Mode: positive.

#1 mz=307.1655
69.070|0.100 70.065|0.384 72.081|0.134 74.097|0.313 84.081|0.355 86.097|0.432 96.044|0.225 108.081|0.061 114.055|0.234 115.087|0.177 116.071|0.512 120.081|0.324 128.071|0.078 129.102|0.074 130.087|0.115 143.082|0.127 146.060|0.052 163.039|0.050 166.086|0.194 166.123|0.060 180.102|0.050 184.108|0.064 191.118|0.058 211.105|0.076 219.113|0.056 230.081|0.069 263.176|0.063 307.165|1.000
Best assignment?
Best ion formula, uncertain: C16H23N2O4+. Confidence 0.53. Elutes at 111 s.
Peaks: 69.070 C5H9+ | 70.065 C4H8N+ | 72.081 C4H10N+ | 74.097 C4H12N+ | 84.081 C5H10N+ | 86.097 C5H12N+ | 96.044 C5H6NO+ | 108.081 C7H10N+ (loss of C9H13NO4) | 114.055 C5H8NO2+ (loss of C11H15NO2) | 115.087 C5H11N2O+ (loss of C11H12O3) | 116.071 C5H10NO2+ (loss of C11H13NO2) | 120.081 C8H10N+ (loss of C8H13NO4) | 128.071 C6H10NO2+ (loss of C10H13NO2) | 129.102 C6H13N2O+ (loss of C10H10O3) | 130.087 C6H12NO2+ (loss of C10H11NO2) | 143.082 C6H11N2O2+ (loss of C10H12O2) | 146.060 C9H8NO+ (loss of C7H15NO3) | 163.039 C9H7O3+ (loss of C7H16N2O) | 166.086 C9H12NO2+ (loss of C7H11NO2) | 166.123 C10H16NO+ (loss of C6H7NO3) | 180.102 C10H14NO2+ (loss of C6H9NO2) | 191.118 C11H15N2O+ (loss of C5H8O3) | 219.113 C12H15N2O2+ (loss of C4H8O2) | 230.081 C13H12NO3+ (loss of C3H11NO) | 263.176 C15H23N2O2+ (loss of CO2) | 307.165 precursor

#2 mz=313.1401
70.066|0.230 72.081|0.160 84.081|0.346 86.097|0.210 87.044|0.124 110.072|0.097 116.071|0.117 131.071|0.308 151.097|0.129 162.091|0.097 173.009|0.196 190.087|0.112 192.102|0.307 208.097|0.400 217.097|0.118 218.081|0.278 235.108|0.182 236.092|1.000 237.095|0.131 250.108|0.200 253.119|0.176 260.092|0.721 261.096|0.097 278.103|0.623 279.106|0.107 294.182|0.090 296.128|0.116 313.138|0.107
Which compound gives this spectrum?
Ion formula C14H21N2O6+; adduct and structure open. Confidence 0.93. Elutes at 112 s.
Peaks: 70.066 C4H8N+ | 72.081 C4H10N+ | 84.081 C5H10N+ | 86.097 C5H12N+ | 87.044 C4H7O2+ | 116.071 C5H10NO2+ (loss of C9H11NO4) | 131.071 C6H11O3+ (loss of C8H10N2O3) | 151.097 C6H15O4+ (loss of C8H6N2O2) | 162.091 C10H12NO+ (loss of C4H9NO5) | 173.009 C6H5O6+ (loss of C8H16N2) | 190.087 C11H12NO2+ (loss of C3H9NO4) | 192.102 C11H14NO2+ (loss of C3H7NO4) | 208.097 C11H14NO3+ (loss of C3H7NO3) | 217.097 C12H13N2O2+ (loss of C2H8O4) | 218.081 C12H12NO3+ (loss of C2H9NO3) | 235.108 C12H15N2O3+ (loss of C2H6O3) | 236.092 C12H14NO4+ (loss of C2H7NO2) | 250.108 C13H16NO4+ (loss of CH5NO2) | 253.119 C12H17N2O4+ (loss of C2H4O2) | 260.092 C14H14NO4+ (loss of 2 H2O + NH3) | 278.103 C14H16NO5+ (loss of H2O + NH3) | 313.138 precursor

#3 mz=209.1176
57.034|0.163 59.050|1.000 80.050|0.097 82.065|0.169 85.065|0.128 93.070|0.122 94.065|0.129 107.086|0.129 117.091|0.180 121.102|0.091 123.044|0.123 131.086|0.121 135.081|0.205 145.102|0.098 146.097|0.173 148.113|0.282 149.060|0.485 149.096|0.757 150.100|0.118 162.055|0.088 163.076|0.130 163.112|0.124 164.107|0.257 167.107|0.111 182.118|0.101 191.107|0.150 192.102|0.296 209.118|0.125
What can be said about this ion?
Ion formula C12H17O3+; adduct and structure open. Confidence 1.00. Elutes at 131 s.
Peaks: 57.034 C3H5O+ (loss of C9H12O2) | 59.050 C3H7O+ (loss of C9H10O2) | 85.065 C5H9O+ (loss of C7H8O2) | 93.070 C7H9+ (loss of C5H8O3) | 107.086 C8H11+ (loss of C4H6O3) | 117.091 C6H13O2+ (loss of C6H4O) | 121.102 C9H13+ (loss of C3H4O3) | 123.044 C7H7O2+ (loss of C5H10O) | 131.086 C10H11+ (loss of C2H6O3) | 135.081 C9H11O+ (loss of C3H6O2) | 145.102 C11H13+ (loss of CH2O2 + H2O) | 149.060 C9H9O2+ (loss of C3H8O) | 149.096 C10H13O+ (loss of C2H4O2) | 163.076 C10H11O2+ (loss of C2H6O) | 163.112 C11H15O+ (loss of CH2O2) | 167.107 C10H15O2+ (loss of C2H2O) | 191.107 C12H15O2+ (loss of H2O) | 209.118 precursor

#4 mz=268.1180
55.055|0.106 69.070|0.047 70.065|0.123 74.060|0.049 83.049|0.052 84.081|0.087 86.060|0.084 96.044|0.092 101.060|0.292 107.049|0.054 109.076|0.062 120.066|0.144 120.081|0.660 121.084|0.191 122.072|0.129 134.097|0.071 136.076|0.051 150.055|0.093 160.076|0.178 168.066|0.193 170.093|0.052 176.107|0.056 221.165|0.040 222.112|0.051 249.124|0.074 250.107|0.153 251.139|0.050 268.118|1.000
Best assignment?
Ion C13H18NO5+, likely [M+H]+ of C13H17NO5; structure open. Confidence 0.84. Elutes at 92 s.
Peaks: 55.055 C4H7+ | 69.070 C5H9+ (loss of C8H9NO5) | 70.065 C4H8N+ (loss of C9H10O5) | 74.060 C3H8NO+ (loss of C10H10O4) | 83.049 C5H7O+ (loss of C8H11NO4) | 84.081 C5H10N+ (loss of C8H8O5) | 86.060 C4H8NO+ (loss of C9H10O4) | 96.044 C5H6NO+ (loss of C8H12O4) | 101.060 C5H9O2+ (loss of C8H9NO3) | 107.049 C7H7O+ (loss of C6H11NO4) | 120.066 C4H10NO3+ (loss of C9H8O2) | 120.081 C8H10N+ (loss of C5H8O5) | 134.097 C9H12N+ (loss of C4H6O5) | 136.076 C8H10NO+ (loss of C5H8O4) | 150.055 C8H8NO2+ (loss of C5H10O3) | 160.076 C10H10NO+ (loss of C3H8O4) | 168.066 C8H10NO3+ (loss of C5H8O2) | 176.107 C11H14NO+ (loss of C2H4O4) | 222.112 C12H16NO3+ (loss of CH2O2) | 250.107 C13H16NO4+ (loss of H2O) | 268.118 precursor

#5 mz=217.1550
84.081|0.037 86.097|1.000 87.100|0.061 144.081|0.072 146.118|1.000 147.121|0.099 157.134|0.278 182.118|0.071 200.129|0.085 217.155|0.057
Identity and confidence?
Ion C10H21N2O3+, likely [M+H]+ of C10H20N2O3; structure open. Confidence 0.98. Elutes at 120 s.
Peaks: 86.097 C5H12N+ (loss of C5H9NO3) | 146.118 C7H16NO2+ (loss of C3H5NO) | 157.134 C8H17N2O+ (loss of C2H4O2) | 182.118 C10H16NO2+ (loss of H2O + NH3) | 200.129 C10H18NO3+ (loss of NH3) | 217.155 precursor

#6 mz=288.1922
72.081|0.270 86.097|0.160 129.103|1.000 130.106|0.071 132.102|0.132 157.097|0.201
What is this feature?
Ion C13H26N3O4+, likely [M+H]+ of C13H25N3O4; structure open. Class: Carboxylic acids and derivatives. Confidence 1.00. Elutes at 130 s.
Candidates for C13H25N3O4 [M+H]+, with the chance of each: Gly-Val-Leu, CC(C)CC(NC(=O)C(NC(=O)CN)C(C)C)C(=O)O 0.32 | Gly-Val-Ile, CCC(C)C(NC(=O)C(NC(=O)CN)C(C)C)C(=O)O 0.07 | something else 0.61
Peaks: 72.081 C4H10N+ | 86.097 C5H12N+ | 129.103 C6H13N2O+ (loss of C7H13NO3) | 132.102 C6H14NO2+ (loss of C7H12N2O2) | 157.097 C7H13N2O2+ (loss of C6H13NO2)

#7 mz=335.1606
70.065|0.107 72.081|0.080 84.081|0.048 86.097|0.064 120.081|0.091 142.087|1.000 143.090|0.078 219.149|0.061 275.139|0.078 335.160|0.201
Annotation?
Ion C17H23N2O5+, likely [M+H]+ of C17H22N2O5; structure open. Class: Carboxylic acids and derivatives. Confidence 0.93. Elutes at 109 s.
Peaks: 70.065 C4H8N+ | 72.081 C4H10N+ | 84.081 C5H10N+ | 86.097 C5H12N+ | 120.081 C8H10N+ | 142.087 C7H12NO2+ (loss of C10H11NO3) | 219.149 C13H19N2O+ (loss of C4H4O4) | 275.139 C15H19N2O3+ (loss of C2H4O2) | 335.160 precursor

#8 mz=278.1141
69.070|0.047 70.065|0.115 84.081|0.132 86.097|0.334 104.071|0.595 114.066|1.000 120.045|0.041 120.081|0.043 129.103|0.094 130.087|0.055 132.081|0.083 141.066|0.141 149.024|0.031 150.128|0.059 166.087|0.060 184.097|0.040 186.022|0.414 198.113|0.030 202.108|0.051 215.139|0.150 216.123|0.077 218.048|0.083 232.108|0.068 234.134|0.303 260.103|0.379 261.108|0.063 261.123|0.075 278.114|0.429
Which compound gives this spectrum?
Ion formula C13H16N3O4+; adduct and structure open. Confidence 0.92. Elutes at 111 s.
Peaks: 69.070 C5H9+ | 70.065 C4H8N+ | 84.081 C5H10N+ (loss of C8H6N2O4) | 86.097 C5H12N+ (loss of C8H4N2O4) | 104.071 C4H10NO2+ (loss of C9H6N2O2) | 114.066 C4H8N3O+ (loss of C9H8O3) | 120.045 C7H6NO+ (loss of C6H10N2O3) | 120.081 C8H10N+ (loss of C5H6N2O4) | 130.087 C6H12NO2+ (loss of C7H4N2O2) | 132.081 C9H10N+ (loss of C4H6N2O4) | 141.066 C6H9N2O2+ (loss of C7H7NO2) | 150.128 C10H16N+ (loss of C3N2O4) | 166.087 C9H12NO2+ (loss of C4H4N2O2) | 232.108 C12H14N3O2+ (loss of CH2O2) | 260.103 C13H14N3O3+ (loss of H2O) | 278.114 precursor

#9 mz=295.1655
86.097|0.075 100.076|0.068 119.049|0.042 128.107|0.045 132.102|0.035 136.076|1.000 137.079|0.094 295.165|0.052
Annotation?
Neutral formula C15H22N2O4 ([M+H]+); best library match H-Tyr-Leu-OH, SMILES CC(C)CC(NC(=O)C(N)Cc1ccc(O)cc1)C(=O)O. The isomer H-Tyr-Ile-OH (CCC(C)C(NC(=O)C(N)Cc1ccc(O)cc1)C(=O)O) fits about as well. Elutes at 94 s.
Peaks: 86.097 C5H12N+ | 119.049 C8H7O+ (loss of C7H16N2O3) | 132.102 C6H14NO2+ (loss of C9H9NO2) | 136.076 C8H10NO+ (loss of C7H13NO3) | 295.165 precursor

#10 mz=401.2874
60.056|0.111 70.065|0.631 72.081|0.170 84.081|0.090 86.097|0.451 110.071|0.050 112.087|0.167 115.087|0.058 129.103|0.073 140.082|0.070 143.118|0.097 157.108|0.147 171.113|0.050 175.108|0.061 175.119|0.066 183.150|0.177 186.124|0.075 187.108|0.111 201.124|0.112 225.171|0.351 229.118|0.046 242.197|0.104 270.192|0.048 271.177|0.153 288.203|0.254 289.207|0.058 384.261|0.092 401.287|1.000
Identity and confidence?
Ion C18H37N6O4+, likely [M+H]+ of C18H36N6O4; structure open. Confidence 0.97. Elutes at 96 s.
Candidates for C18H36N6O4 [M+H]+, with the chance of each: Arg-Ile-Ile, CCC(C)C(NC(=O)C(NC(=O)C(N)CCCN=C(N)N)C(C)CC)C(=O)O 0.08 | Arg-Ile-Leu, CCC(C)C(NC(=O)C(N)CCCN=C(N)N)C(=O)NC(CC(C)C)C(=O)O 0.04 | Arg-Leu-Ile, CCC(C)C(NC(=O)C(CC(C)C)NC(=O)C(N)CCCN=C(N)N)C(=O)O 0.04 | something else 0.84
Peaks: 70.065 C4H8N+ | 72.081 C4H10N+ | 84.081 C5H10N+ | 86.097 C5H12N+ | 110.071 C5H8N3+ | 112.087 C5H10N3+ | 115.087 C5H11N2O+ | 129.103 C6H13N2O+ | 140.082 C6H10N3O+ | 143.118 C7H15N2O+ | 157.108 C6H13N4O+ | 171.113 C8H15N2O2+ | 175.108 C7H15N2O3+ | 175.119 C6H15N4O2+ | 183.150 C10H19N2O+ | 186.124 C8H16N3O2+ | 187.108 C8H15N2O3+ | 201.124 C9H17N2O3+ | 225.171 C11H21N4O+ (loss of C7H16N2O3) | 229.118 C10H17N2O4+ (loss of C8H20N4) | 242.197 C11H24N5O+ (loss of C7H13NO3) | 270.192 C12H24N5O2+ (loss of C6H13NO2) | 271.177 C12H23N4O3+ (loss of C6H14N2O) | 288.203 C12H26N5O3+ (loss of C6H11NO) | 384.261 C18H34N5O4+ (loss of NH3) | 401.287 precursor

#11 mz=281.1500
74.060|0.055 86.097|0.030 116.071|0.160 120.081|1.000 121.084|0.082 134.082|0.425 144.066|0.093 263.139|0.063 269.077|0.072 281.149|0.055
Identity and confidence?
Ion C14H21N2O4+, likely [M+H]+ of C14H20N2O4; structure open. Confidence 1.00. Elutes at 120 s.
Candidates for C14H20N2O4 [M+H]+, with the chance of each: COC(=O)C(NC(=O)C(N)Cc1ccccc1)C(C)O (in silico) 0.21 | something else 0.79
Peaks: 74.060 C3H8NO+ | 116.071 C5H10NO2+ (loss of C9H11NO2) | 120.081 C8H10N+ (loss of C6H11NO4) | 134.082 C5H12NO3+ (loss of C9H9NO) | 144.066 C6H10NO3+ (loss of C8H11NO) | 263.139 C14H19N2O3+ (loss of H2O) | 281.149 precursor

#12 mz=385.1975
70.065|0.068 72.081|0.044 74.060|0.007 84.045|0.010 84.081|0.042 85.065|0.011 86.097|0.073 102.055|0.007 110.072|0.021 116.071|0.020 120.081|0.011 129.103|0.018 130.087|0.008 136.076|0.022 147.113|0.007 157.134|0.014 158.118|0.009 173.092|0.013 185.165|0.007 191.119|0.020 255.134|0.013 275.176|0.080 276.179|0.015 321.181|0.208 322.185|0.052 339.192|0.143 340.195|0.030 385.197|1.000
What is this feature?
Formula only (level 4): C18H28N2O7, [M+H]+. Elutes at 128 s.
Peaks: 70.065 C4H8N+ | 72.081 C4H10N+ | 84.045 C4H6NO+ | 84.081 C5H10N+ | 85.065 C5H9O+ | 86.097 C5H12N+ | 116.071 C5H10NO2+ | 120.081 C8H10N+ | 129.103 C6H13N2O+ | 136.076 C8H10NO+ | 157.134 C8H17N2O+ | 158.118 C8H16NO2+ | 173.092 C7H13N2O3+ | 191.119 C11H15N2O+ (loss of C7H14O6) | 255.134 C12H19N2O4+ (loss of C6H10O3) | 275.176 C16H23N2O2+ (loss of C2H6O5) | 321.181 C17H25N2O4+ (loss of CH2O2 + H2O) | 339.192 C17H27N2O5+ (loss of CH2O2) | 385.197 precursor

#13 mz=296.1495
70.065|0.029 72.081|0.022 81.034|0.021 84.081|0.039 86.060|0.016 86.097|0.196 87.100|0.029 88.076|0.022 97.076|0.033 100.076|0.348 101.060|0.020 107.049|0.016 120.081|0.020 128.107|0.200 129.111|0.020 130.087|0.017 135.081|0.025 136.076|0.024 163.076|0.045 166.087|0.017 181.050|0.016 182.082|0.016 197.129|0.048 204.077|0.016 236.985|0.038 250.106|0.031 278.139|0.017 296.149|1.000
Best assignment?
Ion C15H22NO5+, likely [M+H]+ of C15H21NO5; structure open. Confidence 0.91. Elutes at 89 s.
Peaks: 70.065 C4H8N+ | 72.081 C4H10N+ | 81.034 C5H5O+ | 84.081 C5H10N+ | 86.060 C4H8NO+ | 86.097 C5H12N+ | 88.076 C4H10NO+ | 100.076 C5H10NO+ (loss of C10H12O4) | 101.060 C5H9O2+ (loss of C10H13NO3) | 107.049 C7H7O+ (loss of C8H15NO4) | 120.081 C8H10N+ (loss of C7H12O5) | 128.107 C7H14NO+ (loss of C8H8O4) | 130.087 C6H12NO2+ (loss of C9H10O3) | 135.081 C9H11O+ (loss of C6H11NO4) | 136.076 C8H10NO+ (loss of C7H12O4) | 163.076 C10H11O2+ (loss of C5H11NO3) | 166.087 C9H12NO2+ (loss of C6H10O3) | 181.050 C9H9O4+ (loss of C6H13NO) | 182.082 C9H12NO3+ (loss of C6H10O2) | 278.139 C15H20NO4+ (loss of H2O) | 296.149 precursor

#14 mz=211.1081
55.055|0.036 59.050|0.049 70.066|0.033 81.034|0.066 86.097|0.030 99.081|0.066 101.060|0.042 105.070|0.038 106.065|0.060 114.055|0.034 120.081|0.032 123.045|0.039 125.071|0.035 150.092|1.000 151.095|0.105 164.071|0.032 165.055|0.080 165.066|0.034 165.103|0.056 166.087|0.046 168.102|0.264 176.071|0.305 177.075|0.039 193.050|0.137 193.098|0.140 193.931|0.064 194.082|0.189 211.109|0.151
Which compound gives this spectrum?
Ion formula C10H15N2O3+; adduct and structure open. Confidence 1.00. Elutes at 126 s.
Peaks: 59.050 C3H7O+ (loss of C7H8N2O2) | 81.034 C5H5O+ (loss of C5H10N2O2) | 99.081 C6H11O+ (loss of C4H4N2O2) | 101.060 C5H9O2+ (loss of C5H6N2O) | 106.065 C7H8N+ (loss of C3H7NO3) | 150.092 C9H12NO+ (loss of CH3NO2) | 165.055 C9H9O3+ (loss of CH6N2) | 165.103 C9H13N2O+ (loss of CH2O2) | 166.087 C9H12NO2+ (loss of CH3NO) | 168.102 C9H14NO2+ (loss of HNCO) | 176.071 C10H10NO2+ (loss of H2O + NH3) | 193.098 C10H13N2O2+ (loss of H2O) | 194.082 C10H12NO3+ (loss of NH3) | 211.109 precursor

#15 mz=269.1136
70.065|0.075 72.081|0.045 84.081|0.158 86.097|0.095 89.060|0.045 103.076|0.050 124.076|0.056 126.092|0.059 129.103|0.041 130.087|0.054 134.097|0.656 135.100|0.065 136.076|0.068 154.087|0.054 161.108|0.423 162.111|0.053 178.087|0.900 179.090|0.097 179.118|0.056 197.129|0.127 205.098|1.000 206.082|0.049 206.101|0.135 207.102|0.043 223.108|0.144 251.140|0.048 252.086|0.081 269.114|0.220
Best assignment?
Ion C12H17N2O5+, likely [M+H]+ of C12H16N2O5; structure open. Confidence 0.97. Elutes at 128 s.
Candidates for C12H16N2O5 [M+H]+, with the chance of each: NC(CCCCn1c(C=O)ccc1C(=O)O)C(=O)O (in silico) 0.18 | something else 0.82
Peaks: 70.065 C4H8N+ (loss of C8H9NO5) | 72.081 C4H10N+ (loss of C8H7NO5) | 84.081 C5H10N+ (loss of C7H7NO5) | 86.097 C5H12N+ (loss of C7H5NO5) | 89.060 C4H9O2+ (loss of C8H8N2O3) | 103.076 C5H11O2+ (loss of C7H6N2O3) | 124.076 C7H10NO+ (loss of C5H7NO4) | 126.092 C7H12NO+ (loss of C5H5NO4) | 129.103 C6H13N2O+ (loss of C6H4O4) | 130.087 C6H12NO2+ (loss of C6H5NO3) | 134.097 C9H12N+ (loss of C3H5NO5) | 136.076 C8H10NO+ (loss of C4H7NO4) | 154.087 C8H12NO2+ (loss of C4H5NO3) | 161.108 C10H13N2+ (loss of C2H4O5) | 178.087 C10H12NO2+ (loss of C2H5NO3) | 179.118 C10H15N2O+ (loss of C2H2O4) | 197.129 C10H17N2O2+ (loss of C2O3) | 205.098 C11H13N2O2+ (loss of CH2O2 + H2O) | 206.082 C11H12NO3+ (loss of CH5NO2) | 223.108 C11H15N2O3+ (loss of CH2O2) | 252.086 C12H14NO5+ (loss of NH3) | 269.114 precursor

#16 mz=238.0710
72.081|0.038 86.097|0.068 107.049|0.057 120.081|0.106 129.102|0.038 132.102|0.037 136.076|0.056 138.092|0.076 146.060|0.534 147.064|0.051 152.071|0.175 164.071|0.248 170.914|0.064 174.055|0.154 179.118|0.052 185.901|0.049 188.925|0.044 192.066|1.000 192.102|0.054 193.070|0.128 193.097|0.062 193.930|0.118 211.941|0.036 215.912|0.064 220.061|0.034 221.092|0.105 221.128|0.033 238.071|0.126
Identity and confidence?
Ion C11H12NO5+, likely [M+H]+ of C11H11NO5; structure open. Confidence 0.97. Elutes at 97 s.
Candidates for C11H11NO5 [M+H]+, with the chance of each: N-(carboxycarbonyl)-phenylalanine, O=C(O)C(=O)NC(Cc1ccccc1)C(=O)O 0.46 | something else 0.54
Peaks: 107.049 C7H7O+ (loss of C4H5NO4) | 120.081 C8H10N+ (loss of C3H2O5) | 136.076 C8H10NO+ (loss of C3H2O4) | 138.092 C8H12NO+ (loss of C3O4) | 146.060 C9H8NO+ (loss of C2H4O4) | 152.071 C8H10NO2+ (loss of C3H2O3) | 164.071 C9H10NO2+ (loss of C2H2O3) | 174.055 C10H8NO2+ (loss of CH2O2 + H2O) | 192.066 C10H10NO3+ (loss of CH2O2) | 238.071 precursor

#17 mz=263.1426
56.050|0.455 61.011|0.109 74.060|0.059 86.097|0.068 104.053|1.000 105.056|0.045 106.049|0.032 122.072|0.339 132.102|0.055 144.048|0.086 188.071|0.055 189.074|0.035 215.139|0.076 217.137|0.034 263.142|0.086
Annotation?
Ion C11H23N2O3S+, likely [M+H]+ of C11H22N2O3S; structure open. Confidence 0.96. Elutes at 115 s.
Candidates for C11H22N2O3S [M+H]+, with the chance of each: methionylisoleucine, CCC(C)C(NC(=O)C(N)CCSC)C(=O)O 0.30 | Met-Leu, CSCCC(N)C(=O)NC(CC(C)C)C(=O)O 0.17 | something else 0.53
Peaks: 56.050 C3H6N+ | 61.011 C2H5S+ | 74.060 C3H8NO+ (loss of C8H15NO2S) | 86.097 C5H12N+ (loss of C6H11NO3S) | 104.053 C4H10NS+ (loss of C7H13NO3) | 132.102 C6H14NO2+ (loss of C5H9NOS) | 144.048 C6H10NOS+ (loss of C5H13NO2) | 215.139 C10H19N2O3+ (loss of CH4S) | 263.142 precursor

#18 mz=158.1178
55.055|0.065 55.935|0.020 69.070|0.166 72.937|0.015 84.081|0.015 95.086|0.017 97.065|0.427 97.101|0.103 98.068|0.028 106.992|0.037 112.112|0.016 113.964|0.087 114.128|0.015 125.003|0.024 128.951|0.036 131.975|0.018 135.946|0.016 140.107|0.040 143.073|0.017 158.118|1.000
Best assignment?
Ion formula C8H16NO2+; adduct and structure open. Confidence 1.00. Elutes at 127 s.
Peaks: 55.055 C4H7+ (loss of C4H9NO2) | 69.070 C5H9+ (loss of C3H7NO2) | 95.086 C7H11+ (loss of CH5NO2) | 97.065 C6H9O+ (loss of C2H7NO) | 97.101 C7H13+ (loss of CH3NO2) | 140.107 C8H14NO+ (loss of H2O) | 158.118 precursor

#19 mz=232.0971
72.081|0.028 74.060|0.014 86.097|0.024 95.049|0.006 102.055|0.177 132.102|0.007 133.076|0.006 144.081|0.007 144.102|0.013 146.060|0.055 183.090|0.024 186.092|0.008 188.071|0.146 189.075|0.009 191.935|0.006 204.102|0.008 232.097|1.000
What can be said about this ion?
Ion formula C13H14NO3+; adduct and structure open. Confidence 0.93. Elutes at 97 s.
Peaks: 74.060 C3H8NO+ (loss of C10H6O2) | 102.055 C4H8NO2+ (loss of C9H6O) | 144.081 C10H10N+ (loss of C3H4O3) | 146.060 C9H8NO+ (loss of C4H6O2) | 186.092 C12H12NO+ (loss of CH2O2) | 188.071 C11H10NO2+ (loss of C2H4O) | 204.102 C12H14NO2+ (loss of CO) | 232.097 precursor

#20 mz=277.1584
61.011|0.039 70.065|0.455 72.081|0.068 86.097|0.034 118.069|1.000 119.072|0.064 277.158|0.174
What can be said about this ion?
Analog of Met-Leu (CSCCC(N)C(=O)NC(CC(C)C)C(=O)O); mass difference +14.0157, +CH2. That gives C12H24N2O3S ([M+H]+). Reads as one more CH2 (methylated form or homolog). The formula is firmer than the structure. Elutes at 129 s.
Peaks: 61.011 C2H5S+ | 70.065 C4H8N+ | 86.097 C5H12N+ (loss of C7H13NO3S) | 118.069 C5H12NS+ (loss of C7H13NO3) | 277.158 precursor

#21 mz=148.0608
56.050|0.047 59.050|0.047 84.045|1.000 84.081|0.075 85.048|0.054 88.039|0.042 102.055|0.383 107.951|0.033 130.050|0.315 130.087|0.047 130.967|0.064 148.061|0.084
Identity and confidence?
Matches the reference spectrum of glutamic acid. Formula C5H9NO4, ion [M+H]+, structure NC(CCC(=O)O)C(=O)O. Elutes at 94 s.
Peaks: 56.050 C3H6N+ (loss of C2H4O4) | 84.045 C4H6NO+ (loss of CH2O2 + H2O) | 102.055 C4H8NO2+ (loss of CH2O2) | 130.050 C5H8NO3+ (loss of H2O) | 148.061 precursor

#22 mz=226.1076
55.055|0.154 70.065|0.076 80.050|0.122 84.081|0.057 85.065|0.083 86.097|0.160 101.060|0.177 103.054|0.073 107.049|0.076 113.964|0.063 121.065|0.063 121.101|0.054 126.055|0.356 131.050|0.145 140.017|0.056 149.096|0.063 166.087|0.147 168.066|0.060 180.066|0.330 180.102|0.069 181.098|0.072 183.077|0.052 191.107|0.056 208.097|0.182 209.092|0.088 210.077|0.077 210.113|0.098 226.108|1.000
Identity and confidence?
Ion formula C11H16NO4+; adduct and structure open. Confidence 0.99. Elutes at 112 s.
Peaks: 55.055 C4H7+ (loss of C7H9NO4) | 70.065 C4H8N+ (loss of C7H8O4) | 80.050 C5H6N+ (loss of C6H10O4) | 84.081 C5H10N+ (loss of C6H6O4) | 85.065 C5H9O+ (loss of C6H7NO3) | 86.097 C5H12N+ (loss of C6H4O4) | 101.060 C5H9O2+ (loss of C6H7NO2) | 103.054 C8H7+ (loss of C3H9NO4) | 107.049 C7H7O+ (loss of C4H9NO3) | 121.065 C8H9O+ (loss of C3H7NO3) | 121.101 C9H13+ (loss of C2H3NO4) | 126.055 C6H8NO2+ (loss of C5H8O2) | 131.050 C9H7O+ (loss of C2H9NO3) | 149.096 C10H13O+ (loss of CH3NO3) | 166.087 C9H12NO2+ (loss of C2H4O2) | 168.066 C8H10NO3+ (loss of C3H6O) | 180.066 C9H10NO3+ (loss of C2H6O) | 180.102 C10H14NO2+ (loss of CH2O2) | 208.097 C11H14NO3+ (loss of H2O) | 210.077 C10H12NO4+ (loss of CH4) | 226.108 precursor

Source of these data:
Sample origin: Homo sapiens
Instrument: Q Exactive
Study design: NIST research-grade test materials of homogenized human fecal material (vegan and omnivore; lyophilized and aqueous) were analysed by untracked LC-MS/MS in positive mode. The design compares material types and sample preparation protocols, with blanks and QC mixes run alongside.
Material: feces
Material form: lyophilized
Treatment: omnivore diet
Extract: methanol-water (1:1)
Method: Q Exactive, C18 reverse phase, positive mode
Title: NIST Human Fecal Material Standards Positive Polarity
